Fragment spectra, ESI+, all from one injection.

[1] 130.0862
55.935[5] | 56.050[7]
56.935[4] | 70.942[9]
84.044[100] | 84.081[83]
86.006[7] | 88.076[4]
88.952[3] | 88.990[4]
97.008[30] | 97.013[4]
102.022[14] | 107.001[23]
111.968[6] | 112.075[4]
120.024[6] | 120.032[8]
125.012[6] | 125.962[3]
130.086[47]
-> Ion formula C6H12NO2+; adduct and structure open. Likely class: Carboxylic acids and derivatives. May be an in-source fragment. (p = 1.00). Eluted at 6.7 min.

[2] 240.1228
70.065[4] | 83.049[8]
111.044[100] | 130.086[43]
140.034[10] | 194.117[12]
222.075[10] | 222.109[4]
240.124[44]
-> Likely formula C12H17NO4 ([M+H]+, ion C12H18NO4+). Likely class: Carboxylic acids and derivatives. (p = 0.98). Eluted at 6.9 min.
Structure candidates for C12H17NO4 [M+H]+, most likely first: 0.13 O=C(O)C1(NCc2ccc(CO)o2)CCCC1; 0.87 something else

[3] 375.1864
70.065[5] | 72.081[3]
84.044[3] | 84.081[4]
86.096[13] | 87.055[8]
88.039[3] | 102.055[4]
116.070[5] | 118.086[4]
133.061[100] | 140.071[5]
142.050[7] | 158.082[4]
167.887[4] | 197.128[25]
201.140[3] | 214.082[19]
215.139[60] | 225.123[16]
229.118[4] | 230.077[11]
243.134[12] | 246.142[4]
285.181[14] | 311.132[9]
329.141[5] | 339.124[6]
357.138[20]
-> Likely formula C15H26N4O7 ([M+H]+, ion C15H27N4O7+). Likely class: Polypeptides. (p = 0.95). Eluted at 6.9 min.
Structure candidates for C15H26N4O7 [M+H]+, most likely first: 0.10 Glu-Leu-Asn, CC(C)CC(NC(=O)C(N)CCC(=O)O)C(=O)NC(CC(N)=O)C(=O)O; 0.06 Glu-Ile-Asn, CCC(C)C(NC(=O)C(N)CCC(=O)O)C(=O)NC(CC(N)=O)C(=O)O; 0.84 something else

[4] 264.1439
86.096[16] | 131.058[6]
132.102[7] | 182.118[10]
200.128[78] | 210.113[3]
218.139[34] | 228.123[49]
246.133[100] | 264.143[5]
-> Level 3: related to the [M+H]+ ion of a known compound, CC(C)CC(NC(C=O)C(O)C(O)C(O)CO)C(=O)O, with -CH2O (-30.0106 Da). So [M+H]+ of C11H21NO6. The link is tentative. Eluted at 6.8 min.

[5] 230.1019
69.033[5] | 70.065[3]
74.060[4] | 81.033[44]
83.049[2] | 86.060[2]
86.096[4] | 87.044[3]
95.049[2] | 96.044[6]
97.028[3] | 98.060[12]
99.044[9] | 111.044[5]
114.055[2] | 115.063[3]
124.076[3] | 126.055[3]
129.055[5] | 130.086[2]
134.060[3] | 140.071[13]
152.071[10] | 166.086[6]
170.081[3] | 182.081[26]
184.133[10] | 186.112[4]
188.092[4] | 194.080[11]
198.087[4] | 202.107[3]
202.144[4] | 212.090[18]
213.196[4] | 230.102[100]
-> Ion formula C10H16NO5+; adduct and structure open. (p = 0.99). Eluted at 6.8 min.

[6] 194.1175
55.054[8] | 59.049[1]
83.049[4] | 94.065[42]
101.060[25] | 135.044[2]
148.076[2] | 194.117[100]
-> Ion formula C11H16NO2+; adduct and structure open. (p = 0.99). Eluted at 6.8 min.
Structure candidates for C11H16NO2 [M]+, most likely first: 0.30 5-(2-methylpyridin-1-ium-1-yl)pentanoic acid, Cc1cccc[n+]1CCCCC(=O)O; 0.22 5-(4-methylpyridin-1-ium-1-yl)pentanoic acid, Cc1cc[n+](CCCCC(=O)O)cc1; 0.04 Cc1ccc[n+](CCCCC(=O)O)c1 (in silico); 0.44 something else

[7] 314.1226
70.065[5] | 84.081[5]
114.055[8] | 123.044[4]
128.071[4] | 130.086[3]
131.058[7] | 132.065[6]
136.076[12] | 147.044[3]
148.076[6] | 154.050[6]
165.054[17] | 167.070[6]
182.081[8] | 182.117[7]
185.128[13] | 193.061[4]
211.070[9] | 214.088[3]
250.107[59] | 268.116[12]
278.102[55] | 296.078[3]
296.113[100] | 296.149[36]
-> Likely formula C14H19NO7 ([M+H]+, ion C14H20NO7+). Likely class: Carboxylic acids and derivatives. (p = 0.95). Eluted at 6.8 min.
Structure candidates for C14H19NO7 [M+H]+, most likely first: 0.10 O=C(O)C(Cc1ccc(O)cc1)NCC1(O)OCC(O)C1O (in silico); 0.07 O=C(O)C(Cc1ccc(O)cc1)NCC(=O)C(O)C(O)CO (in silico); 0.83 something else

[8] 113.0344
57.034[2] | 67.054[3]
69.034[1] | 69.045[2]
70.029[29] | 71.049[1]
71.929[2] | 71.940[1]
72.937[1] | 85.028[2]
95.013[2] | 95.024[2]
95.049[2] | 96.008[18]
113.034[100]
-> [M+H]+ of Uracil (C4H4N2O2); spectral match. c1cc(=O)[nH]c(=O)[nH]1. (Organoheterocyclic compounds > Diazines). Eluted at 6.7 min.

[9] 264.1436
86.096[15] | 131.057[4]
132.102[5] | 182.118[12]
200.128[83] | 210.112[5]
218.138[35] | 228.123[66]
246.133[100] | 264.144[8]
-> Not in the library, but it fragments like a known compound (CC(C)CC(NC(C=O)C(O)C(O)C(O)CO)C(=O)O) offset by -30.0106 = -CH2O. Ion C11H22NO6+, neutral C11H21NO6. The scaffold is a hypothesis. Eluted at 6.7 min.

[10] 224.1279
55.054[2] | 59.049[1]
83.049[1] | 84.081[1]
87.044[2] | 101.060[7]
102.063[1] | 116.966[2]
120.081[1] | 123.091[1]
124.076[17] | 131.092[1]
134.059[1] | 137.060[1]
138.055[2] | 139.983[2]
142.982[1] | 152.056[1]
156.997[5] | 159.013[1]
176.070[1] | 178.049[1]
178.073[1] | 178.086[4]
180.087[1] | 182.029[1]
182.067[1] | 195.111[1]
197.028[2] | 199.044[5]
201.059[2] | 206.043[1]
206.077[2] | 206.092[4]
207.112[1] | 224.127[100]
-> Ion formula C12H18NO3+; adduct and structure open. (p = 0.92). Eluted at 6.9 min.

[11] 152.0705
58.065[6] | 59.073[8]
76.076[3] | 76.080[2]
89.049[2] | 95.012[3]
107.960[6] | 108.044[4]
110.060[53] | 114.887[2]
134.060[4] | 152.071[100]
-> Ion formula C8H10NO2+; adduct and structure open. (p = 1.00). Eluted at 6.7 min.

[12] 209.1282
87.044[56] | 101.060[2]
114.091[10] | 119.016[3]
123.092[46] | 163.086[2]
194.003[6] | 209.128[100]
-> Ion formula C11H17N2O2+; adduct and structure open. (p = 0.97). Eluted at 6.8 min.

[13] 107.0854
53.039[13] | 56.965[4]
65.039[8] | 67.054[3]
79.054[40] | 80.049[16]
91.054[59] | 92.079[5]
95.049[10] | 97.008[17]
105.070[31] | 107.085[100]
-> Ion formula C8H11+; adduct and structure open. (p = 1.00). Eluted at 6.9 min.
Structure candidates for C8H12O [M+H-H2O]+, most likely first: 0.07 2,5-dimethylcyclohexa-2,4-dien-1-ol, CC1=CC=C(C)C(O)C1; 0.06 1,5-dimethylcyclohexa-2,4-dien-1-ol, CC1=CC=CC(C)(O)C1; 0.05 1,4-dimethylcyclohexa-2,4-dien-1-ol, CC1=CCC(C)(O)C=C1; 0.82 something else

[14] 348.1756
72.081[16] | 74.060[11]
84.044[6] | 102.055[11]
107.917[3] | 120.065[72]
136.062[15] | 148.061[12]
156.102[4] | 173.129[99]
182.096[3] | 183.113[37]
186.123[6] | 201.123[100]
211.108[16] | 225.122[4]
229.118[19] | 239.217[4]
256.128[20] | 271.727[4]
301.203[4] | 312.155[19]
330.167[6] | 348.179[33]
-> Likely formula C14H25N3O7 ([M+H]+, ion C14H26N3O7+). (p = 0.95). Eluted at 6.7 min.
Structure candidates for C14H25N3O7 [M+H]+, most likely first: 0.53 Thr-Val-Glu, CC(C)C(NC(=O)C(N)C(C)O)C(=O)NC(CCC(=O)O)C(=O)O; 0.47 something else

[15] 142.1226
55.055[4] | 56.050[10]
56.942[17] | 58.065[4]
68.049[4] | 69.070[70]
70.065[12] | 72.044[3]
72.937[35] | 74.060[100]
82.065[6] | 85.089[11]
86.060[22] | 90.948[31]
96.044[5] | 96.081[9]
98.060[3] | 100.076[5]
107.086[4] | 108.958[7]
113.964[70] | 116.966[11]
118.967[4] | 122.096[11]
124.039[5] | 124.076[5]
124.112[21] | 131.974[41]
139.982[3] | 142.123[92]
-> Ion formula C8H16NO+; adduct and structure open. May be an in-source fragment. (p = 0.97). Eluted at 6.9 min.

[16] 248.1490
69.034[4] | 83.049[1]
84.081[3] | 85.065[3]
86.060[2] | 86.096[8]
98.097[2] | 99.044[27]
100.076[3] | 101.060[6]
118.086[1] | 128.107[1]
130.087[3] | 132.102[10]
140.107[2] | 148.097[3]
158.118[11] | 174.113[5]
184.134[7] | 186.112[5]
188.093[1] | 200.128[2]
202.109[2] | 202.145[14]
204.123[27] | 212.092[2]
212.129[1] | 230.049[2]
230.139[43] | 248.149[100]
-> Likely formula C11H21NO5 ([M+H]+, ion C11H22NO5+). Likely class: Carboxylic acids and derivatives. (p = 0.94). Eluted at 6.8 min.

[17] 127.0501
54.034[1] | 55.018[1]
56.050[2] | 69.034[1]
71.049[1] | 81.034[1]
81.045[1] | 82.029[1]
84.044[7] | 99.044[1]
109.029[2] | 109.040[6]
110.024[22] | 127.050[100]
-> [M+H]+ of Thymine (C5H6N2O2); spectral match. Cc1cnc(O)nc1O. (Diazines). Eluted at 6.7 min.

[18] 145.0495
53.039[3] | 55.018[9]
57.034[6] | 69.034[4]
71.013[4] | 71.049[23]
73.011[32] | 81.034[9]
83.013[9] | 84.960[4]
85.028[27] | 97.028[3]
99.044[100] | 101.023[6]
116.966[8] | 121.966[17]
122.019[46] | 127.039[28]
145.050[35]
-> Ion formula C6H9O4+; adduct and structure open. (p = 1.00). Eluted at 6.8 min.

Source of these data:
Species: Homo sapiens
Method: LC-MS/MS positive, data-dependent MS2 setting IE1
Treatment: vegan diet
Material: stool
Extract: wet
Data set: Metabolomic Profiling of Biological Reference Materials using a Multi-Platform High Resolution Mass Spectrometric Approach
Keywords: Metabolomics, Biofluid
